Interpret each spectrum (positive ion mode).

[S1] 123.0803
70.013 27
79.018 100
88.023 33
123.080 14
C8H11O+; most likely C8H10O as [M+H]+. No structure assigned. RT 720 s.
Peaks: 79.018 C5H3O+ (C3H8 lost); 123.080 C8H11O+ precursor

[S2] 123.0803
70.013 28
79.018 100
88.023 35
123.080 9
C8H11O+; most likely C8H10O as [M+H]+. No structure assigned. RT 698 s.
Peaks: 79.018 C5H3O+ (C3H8 lost); 123.080 C8H11O+ precursor
Structure candidates for C8H10O [M+H]+, most likely first: 4-Methylbenzyl alcohol, Cc1ccc(CO)cc1, p=28%; not listed, p=72%

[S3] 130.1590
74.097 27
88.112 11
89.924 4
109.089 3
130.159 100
Composition C8H20N+; not identified further. Class: Organonitrogen compounds. RT 995 s.
Peaks: 74.097 C4H12N+ (C4H8 lost); 88.112 C5H14N+ (C3H6 lost); 130.159 C8H20N+ precursor

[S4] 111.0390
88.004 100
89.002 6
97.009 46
Unassigned. RT 530 s.

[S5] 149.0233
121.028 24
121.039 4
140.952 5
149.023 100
Composition C8H5O3+; not identified further. RT 665 s.
Peaks: 121.028 C7H5O2+ (CO lost); 149.023 C8H5O3+ precursor

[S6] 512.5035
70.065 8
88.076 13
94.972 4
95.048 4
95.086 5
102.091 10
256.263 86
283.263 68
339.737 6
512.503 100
Composition C32H66NO3+; not identified further. RT 780 s.
Peaks: 70.065 C4H8N+; 88.076 C4H10NO+; 95.048 C6H7O+; 95.086 C7H11+; 102.091 C5H12NO+; 256.263 C16H34NO+; 283.263 C18H35O2+; 512.503 C32H66NO3+ precursor

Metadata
MS platform: Q Exactive
Sample metadata: run type: standard; material: leucinostatin A and B authentic standard
Dataset: Fungal symbiont annotation validation
